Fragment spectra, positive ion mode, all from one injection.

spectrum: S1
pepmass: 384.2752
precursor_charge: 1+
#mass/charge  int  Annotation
55.0552  32
67.0551  15
69.0708  47
81.0707  56  C6H9+
83.0863  43  C6H11+
84.0452  378  C4H6NO+
93.0707  11  C7H9+
95.0863  35  C7H11+
97.1017  11  C7H13+
102.0556  299  C4H8NO2+
109.1016  18  C8H13+
121.1017  34  C9H13+
123.1173  11  C9H15+
130.0504  864  C5H8NO3+
135.1172  16  C10H15+
137.1330  13  C10H17+
148.0609  999  C5H10NO4+
219.2110  14  C16H27+
237.2220  50  C16H29O+
338.9991  11
384.2768  13  C21H38NO5+ precursor
-> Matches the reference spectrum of FA 16:1 amide of glutamic acid: C21H37NO5, ion [M+H]+. Belongs to N-acyl amide. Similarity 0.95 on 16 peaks. RT = 969 s

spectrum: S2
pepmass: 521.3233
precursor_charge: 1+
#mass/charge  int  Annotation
71.0863  31
83.0499  32
84.0451  169  C4H6NO+
130.0503  999  C5H8NO3+
136.0762  948  C8H10NO+
147.0441  34
165.0549  451  C9H9O3+
182.0818  578  C9H12NO3+
184.0934  42
199.7858  40
202.0867  624  C12H12NO2+
217.9641  38
220.2558  36
222.8032  37
247.1084  43  C13H15N2O3+
248.0923  385  C13H14NO4+
293.1136  324  C14H17N2O5+
294.0977  49  C14H16NO6+
311.1246  223  C14H19N2O6+
-> Likely formula C28H44N2O7 ([M+H]+, ion C28H45N2O7+). Class: Carboxylic acids and derivatives. Confidence 0.98. RT = 955 s.
Structure candidates for C28H44N2O7 [M+H]+, most likely first: CCCCCCCCCCCCCC(=O)NC(CCC(=O)NC(Cc1ccc(O)cc1)C(=O)O)C(=O)O (in silico) 18% | none of these 82%

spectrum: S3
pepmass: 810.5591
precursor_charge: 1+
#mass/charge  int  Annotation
57.0707  98  C4H9+
63.8981  66
63.9946  56
71.0864  368  C5H11+
85.1019  133  C6H13+
87.0447  337  C4H7O2+
89.0605  999  C4H9O2+
119.9716  75
131.0707  82  C6H11O3+
133.0863  467  C6H13O3+
177.1130  117  C8H17O4+
221.2067  67
247.2073  108  C17H27O+
291.2321  305  C19H31O2+
300.0375  73
340.2704  77
398.0156  73
468.2106  87
530.6125  80
725.3387  91
769.6990  77
781.4910  79
796.9861  82
-> Likely formula C41H76O14 ([M+NH4]+, ion C41H80NO14+). Class: Phenol ethers. Confidence 0.94. RT = 961 s.
Structure candidates for C41H76O14 [M+NH4]+, most likely first: CCCCCCCCCc1ccc(OCCOCCOCCOCCOCCOCCOCCOCCOCCOCCOCCOCCOCCO)cc1 44% | CCCCCC(C)(CC)c1ccc(OCCOCCOCCOCCOCCOCCOCCOCCOCCOCCOCCOCCOCCO)cc1 4% | CCCCCCC(C)(C)c1ccc(OCCOCCOCCOCCOCCOCCOCCOCCOCCOCCOCCOCCOCCO)cc1 4% | CCC(C)CCC(CC)c1ccc(OCCOCCOCCOCCOCCOCCOCCOCCOCCOCCOCCOCCOCCO)cc1 3% | none of these 45%

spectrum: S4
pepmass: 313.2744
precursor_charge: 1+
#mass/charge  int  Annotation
55.0552  302  C4H7+
57.0708  567  C4H9+
67.0551  299  C5H7+
69.0707  836  C5H9+
71.0864  561  C5H11+
81.0706  524  C6H9+
83.0863  960  C6H11+
85.0655  364  C5H9O+
91.0550  196  C7H7+
95.0862  760  C7H11+
97.1019  889  C7H13+
99.0811  486  C6H11O+
109.1018  549  C8H13+
111.1174  558  C8H15+
121.1018  196  C9H13+
123.1173  296  C9H15+
133.1018  161  C10H13+
135.1175  237  C10H15+
137.1329  215  C10H17+
149.1326  228  C11H17+
163.1486  227  C12H19+
165.1279  142  C11H17O+
175.1484  185
181.1593  154  C12H21O+
245.2273  337  C18H29+
263.2374  395  C18H31O+
281.2484  183  C18H33O2+
299.2586  999  C18H35O3+
-> The ion is C19H37O3+. Class: Fatty Acyls. Confidence 1.00. RT = 958 s

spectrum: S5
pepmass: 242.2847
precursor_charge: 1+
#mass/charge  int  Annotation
52.9581  8
57.0708  387  C4H9+
71.0864  299  C5H11+
75.9614  10
81.9142  11
85.1019  170  C6H13+
91.0708  9
151.9856  11
156.2006  11
242.2848  999  C16H36N+ precursor
-> The ion is C16H36N+. Class: Organonitrogen compounds. Confidence 1.00. RT = 971 s

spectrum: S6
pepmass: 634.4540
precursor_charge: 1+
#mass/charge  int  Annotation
57.0707  96  C4H9+
71.0864  443  C5H11+
85.1018  51  C6H13+
87.0449  75  C4H7O2+
89.0604  999  C4H9O2+
94.8734  61
121.0656  109  C8H9O+
133.0863  913  C6H13O3+
147.0809  73  C10H11O+
155.9012  47
165.0914  71  C10H13O2+
177.1128  284  C8H17O4+
235.1346  65
247.2062  257  C17H27O+
258.3070  54
291.2322  480  C19H31O2+
333.0822  50
335.2585  60  C21H35O3+
451.3219  64
472.2047  74
472.8528  53
617.4279  93  C33H61O10+
-> Level 3: C33H60O10 | [M+NH4]+ | Nonoxynol-9 or isomer | CCCCCCCCCc1ccc(OCCOCCOCCOCCOCCOCCOCCOCCOCCO)cc1. (Phenol ethers). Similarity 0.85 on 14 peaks. RT = 960 s

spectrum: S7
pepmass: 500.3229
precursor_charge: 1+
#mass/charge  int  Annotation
57.0707  20
83.9322  12
89.9138  14
101.9059  12
102.1190  14
121.0527  55
124.0397  115  C6H6NO2+
138.0554  84  C7H8NO2+
142.0505  62  C6H8NO3+
209.1361  12
231.8378  13
320.2589  302  C20H34NO2+
338.2697  999  C20H36NO3+
-> Likely formula C26H45NO8 ([M+H]+, ion C26H46NO8+). Class: Fatty Acyls. Confidence 0.95. RT = 947 s

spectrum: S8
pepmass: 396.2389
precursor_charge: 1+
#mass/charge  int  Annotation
55.0551  36
57.0708  33
69.0707  116  C5H9+
70.0660  33
71.0863  29
81.0706  40  C6H9+
82.0294  101  C4H4NO+
83.0862  88  C6H11+
84.0450  37
85.0291  174  C4H5O2+
93.0707  39
100.0398  205  C4H6NO2+
102.0555  31
115.0872  39
121.1018  39
125.0600  32
128.0346  111  C5H6NO3+
139.0757  39
140.0708  30
182.1181  31
196.1337  30
233.1905  32
251.2008  94  C16H27O2+
266.2119  999  C16H28NO2+
304.2273  32
350.2323  210
378.2286  96  C21H32NO5+
396.2392  105  C21H34NO6+ precursor
-> The ion is C21H34NO6+. Confidence 0.97. RT = 944 s

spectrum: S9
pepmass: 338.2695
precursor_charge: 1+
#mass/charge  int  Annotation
55.0552  6
57.0708  98  C4H9+
69.0343  7
71.0864  78  C5H11+
85.1019  41  C6H13+
97.0290  8
111.0445  14
121.0528  38
124.0398  443  C6H6NO2+
126.0555  8
138.0553  42  C7H8NO2+
142.0503  252  C6H8NO3+
212.1651  5
320.2590  105  C20H34NO2+
338.2697  999  C20H36NO3+ precursor
-> Likely formula C20H35NO3 ([M+H]+, ion C20H36NO3+). Confidence 0.95. RT = 973 s

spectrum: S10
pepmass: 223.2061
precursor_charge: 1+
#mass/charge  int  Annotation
55.0188  17  C3H3O+
55.0551  7  C4H7+
57.0708  20  C4H9+
69.0344  50  C4H5O+
69.0707  72  C5H9+
70.9922  9
73.9700  8
81.0707  13  C6H9+
83.0498  11  C5H7O+
83.0863  22  C6H11+
85.1020  12  C6H13+
97.0656  45  C6H9O+
98.9760  40
107.0862  35  C8H11+
108.8910  10
109.0366  9
109.1017  14  C8H13+
111.0810  17  C7H11O+
116.9865  17
121.1017  11  C9H13+
125.0967  147  C8H13O+
135.1173  13  C10H15+
153.1280  82  C10H17O+
223.2063  999  C15H27O+ precursor
-> Likely formula C15H26O ([M+H]+, ion C15H27O+). Confidence 0.94. RT = 942 s.
Structure candidates for C15H26O [M+H]+, most likely first: 3-heptyl-5,5-dimethylcyclohex-2-en-1-one, CCCCCCCC1=CC(=O)CC(C)(C)C1 43% | none of these 57%

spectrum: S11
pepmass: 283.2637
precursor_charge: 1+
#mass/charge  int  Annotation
55.0552  290  C4H7+
57.0707  999  C4H9+
67.0552  131  C5H7+
69.0707  583  C5H9+
71.0863  811  C5H11+
79.0550  100  C6H7+
81.0707  437  C6H9+
83.0863  634  C6H11+
85.1020  365  C6H13+
93.0706  345  C7H9+
95.0862  597  C7H11+
97.0654  296  C6H9O+
97.1018  608  C7H13+
107.0862  341  C8H11+
109.1018  372  C8H13+
111.0811  264  C7H11O+
111.1173  143  C8H15+
121.1019  538  C9H13+
125.0968  339  C8H13O+
135.1172  639  C10H15+
139.1119  107  C9H15O+
149.1329  411  C11H17+
153.1278  141  C10H17O+
163.1484  446
177.1647  339
191.1804  109
247.2426  666  C18H31+
265.2531  292  C18H33O+
-> The ion is C18H35O2+. Class: Fatty Acyls. Confidence 1.00. RT = 967 s

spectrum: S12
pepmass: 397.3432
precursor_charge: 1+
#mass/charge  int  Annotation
54.9341  15
69.0661  15
70.0660  367  C4H8N+
83.9329  14
115.0872  999  C5H11N2O+
115.9059  15
116.0711  153  C5H10NO2+
133.0977  66  C5H13N2O2+
237.8022  18
267.2052  16
307.8058  17
361.3217  24
379.3139  87
379.3347  107
380.3166  86  C23H42NO3+
397.3457  138  C23H45N2O3+ precursor
-> Likely formula C23H44N2O3 ([M+H]+, ion C23H45N2O3+). Class: Carboxylic acids and derivatives. Confidence 0.96. RT = 971 s

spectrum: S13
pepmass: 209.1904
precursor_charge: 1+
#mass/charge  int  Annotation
55.0551  246  C4H7+
57.0344  61  C3H5O+
57.0708  125  C4H9+
67.0551  185  C5H7+
69.0707  765  C5H9+
71.0500  86  C4H7O+
71.0864  78  C5H11+
79.0550  89  C6H7+
81.0706  351  C6H9+
83.0863  340  C6H11+
85.0655  92  C5H9O+
93.0706  221  C7H9+
95.0862  520  C7H11+
97.0654  136  C6H9O+
97.1018  297  C7H13+
99.0811  81  C6H11O+
107.0861  256  C8H11+
109.1018  385  C8H13+
111.0810  115  C7H11O+
111.1174  182  C8H15+
121.1017  440  C9H13+
123.1173  136  C9H15+
125.0966  92  C8H13O+
135.1172  524  C10H15+
139.1120  59  C9H15O+
149.1329  213  C11H17+
191.1799  865  C14H23+
209.1905  999  C14H25O+ precursor
-> The ion is C14H25O+. Class: Fatty Acyls. Confidence 1.00. RT = 938 s

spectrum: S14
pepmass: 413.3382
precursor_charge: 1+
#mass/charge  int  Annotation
70.0660  306  C4H8N+
81.0707  14
95.0862  11
97.0768  24
113.0716  22
115.0872  999  C5H11N2O+
116.0711  111  C5H10NO2+
133.0977  39
141.0664  26
157.0978  14
158.0817  14
359.3062  21
377.3170  65  C23H41N2O2+
395.3280  91  C23H43N2O3+
396.3121  15
413.3386  82  C23H45N2O4+ precursor
-> Likely formula C23H44N2O4 ([M+H]+, ion C23H45N2O4+). Class: Carboxylic acids and derivatives. Confidence 0.92. RT = 937 s

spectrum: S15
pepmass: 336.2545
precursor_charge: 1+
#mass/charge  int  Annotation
55.0552  170  C4H7+
57.0708  50  C4H9+
67.0551  27  C5H7+
69.0343  7
69.0708  280  C5H9+
71.0863  26  C5H11+
81.0706  30  C6H9+
83.0863  157  C6H11+
95.0497  18
95.0862  34  C7H11+
97.0291  9
97.1018  62  C7H13+
109.1018  16
111.0447  44  C6H7O2+
111.1175  21  C8H15+
121.0526  38
124.0399  454  C6H6NO2+
126.0554  15
138.0556  26  C7H8NO2+
142.0503  235  C6H8NO3+
185.0299  6
237.1348  7
245.2270  6
263.2366  6
301.2407  7
318.2431  68  C20H32NO2+
322.2300  15
336.2541  999  C20H34NO3+ precursor
-> The ion is C20H34NO3+. Confidence 1.00. RT = 940 s

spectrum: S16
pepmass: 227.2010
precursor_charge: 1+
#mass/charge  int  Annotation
55.0552  301  C4H7+
57.0344  73  C3H5O+
57.0708  547  C4H9+
67.0552  165  C5H7+
69.0708  999  C5H9+
71.0864  344  C5H11+
79.0550  104  C6H7+
81.0707  419  C6H9+
83.0863  599  C6H11+
85.1019  230  C6H13+
93.0707  262  C7H9+
95.0862  514  C7H11+
97.0655  289  C6H9O+
97.1019  529  C7H13+
99.0811  89  C6H11O+
107.0862  353  C8H11+
109.1018  407  C8H13+
111.0810  235  C7H11O+
111.1174  249  C8H15+
121.1018  448  C9H13+
123.1174  138  C9H15+
125.0967  243  C8H13O+
135.1173  619
139.1122  245  C9H15O+
149.1329  247  C11H17+
153.1278  181  C10H17O+
191.1800  838  C14H23+
209.1906  375  C14H25O+
-> The ion is C14H27O2+. Confidence 1.00. RT = 938 s

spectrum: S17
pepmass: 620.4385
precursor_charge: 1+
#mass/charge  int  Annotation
57.0708  508  C4H9+
62.0463  24
65.9668  28
87.0448  168  C4H7O2+
89.0605  999  C4H9O2+
119.0499  29
120.9383  30
121.0654  271  C8H9O+
131.0709  27
133.0864  514  C6H13O3+
139.8344  28
147.0810  127  C10H11O+
157.8756  30
165.0915  147  C10H13O2+
177.1125  153  C8H17O4+
180.2069  28
191.1074  30
197.2267  29
209.1176  31
233.1904  341  C16H25O+
255.7843  34
277.2165  365  C18H29O2+
321.2431  52  C20H33O3+
397.4130  36
420.0257  41
487.4247  32
533.7231  32
603.4111  58  C32H59O10+
-> Likely formula C32H58O10 ([M+NH4]+, ion C32H62NO10+). Confidence 0.98. RT = 936 s.
Structure candidates for C32H58O10 [M+NH4]+, most likely first: Igepal CA, CC(C)(C)CC(C)(C)c1ccc(OCCOCCOCCOCCOCCOCCOCCOCCOCCO)cc1 48% | CCCCCCCCc1ccc(OCCOCCOCCOCCOCCOCCOCCOCCOCCO)cc1 10% | none of these 42%

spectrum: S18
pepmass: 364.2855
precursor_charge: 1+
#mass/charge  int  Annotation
55.0551  101  C4H7+
57.0708  15
69.0708  206  C5H9+
76.9105  14
81.0704  21  C6H9+
83.0863  69  C6H11+
97.1018  77  C7H13+
108.0446  16  C6H6NO+
124.0398  381  C6H6NO2+
126.0554  19  C6H8NO2+
142.0503  204  C6H8NO3+
142.9984  18
346.2754  99  C22H36NO2+
346.9986  16
364.2855  999  C22H38NO3+ precursor
-> The ion is C22H38NO3+. Confidence 0.99. RT = 985 s

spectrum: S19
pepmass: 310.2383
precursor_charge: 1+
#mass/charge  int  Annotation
55.0552  403  C4H7+
57.0708  162  C4H9+
64.9076  17
65.0939  19
69.0708  685  C5H9+
71.0865  96  C5H11+
81.0706  30  C6H9+
83.0863  501  C6H11+
85.0291  136  C4H5O2+
97.1020  258  C7H13+
98.0244  89  C4H4NO2+
111.1175  38  C8H15+
114.0561  21
116.0348  248  C4H6NO3+
130.0504  168  C5H8NO3+
134.1555  22
140.1029  20
184.2310  23
292.2281  52  C18H30NO2+
307.7747  24
310.2385  999  C18H32NO3+ precursor
-> The ion is C18H32NO3+. Confidence 1.00. RT = 946 s

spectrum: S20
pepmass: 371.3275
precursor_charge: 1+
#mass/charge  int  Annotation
70.0659  279  C4H8N+
73.0477  257
91.0581  350
91.0975  18
115.0871  999  C5H11N2O+
116.0712  130  C5H10NO2+
133.0974  29
146.0173  21
268.2633  21
268.9786  26
270.8861  18
285.0103  389
335.3065  24
353.3181  126  C21H41N2O2+
353.3368  22
354.3010  85  C21H40NO3+
355.0708  164
371.3265  121  C21H43N2O3+ precursor
-> The ion is C21H43N2O3+. Class: Carboxylic acids and derivatives. Confidence 1.00. RT = 959 s

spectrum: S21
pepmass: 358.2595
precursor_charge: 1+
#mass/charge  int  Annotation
57.0708  97
67.0551  19
69.0708  19
71.0864  75
81.0706  33  C6H9+
84.0452  374  C4H6NO+
85.1019  35  C6H13+
95.0862  59  C7H11+
102.0556  311  C4H8NO2+
109.1018  29  C8H13+
123.1174  22  C9H15+
130.0504  947  C5H8NO3+
148.0608  999  C5H10NO4+
211.2059  43  C14H27O+
358.2588  16  C19H36NO5+ precursor
-> C19H35NO5, [M+H]+, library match (level 2). SMILES CCCCCCCCCCCCCC(=O)NC(CCC(=O)O)C(=O)O Branching and double-bond position are not determined by this spectrum. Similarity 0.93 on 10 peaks. RT = 953 s

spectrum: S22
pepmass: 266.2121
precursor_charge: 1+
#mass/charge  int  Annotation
55.0551  33  C4H7+
57.0708  127  C4H9+
67.0551  20  C5H7+
69.0708  83  C5H9+
71.0864  88  C5H11+
81.0706  23  C6H9+
83.0863  53  C6H11+
85.1020  34  C6H13+
93.0707  32  C7H9+
95.0862  21  C7H11+
97.1019  31  C7H13+
98.0244  80  C4H4NO2+
100.0400  28  C4H6NO2+
107.0862  33  C8H11+
111.1173  18  C8H15+
112.0399  241  C5H6NO2+
121.1018  34  C9H13+
126.0555  70  C6H8NO2+
135.1171  28  C10H15+
140.0710  153  C7H10NO2+
154.0866  203  C8H12NO2+
168.1024  197  C9H14NO2+
182.1182  202  C10H16NO2+
191.1797  17  C14H23+
196.1339  188  C11H18NO2+
210.1495  171  C12H20NO2+
224.1652  74  C13H22NO2+
266.2122  999  C16H28NO2+ precursor
-> The ion is C16H28NO2+. Confidence 0.98. RT = 978 s

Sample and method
Sample origin: Pseudomonas donghuensis
MS platform: Q Exactive
Preparation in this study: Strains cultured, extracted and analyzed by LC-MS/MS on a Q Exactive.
Sample: strain: HYS
Study: Tiny Earth JGI strains Batch 1
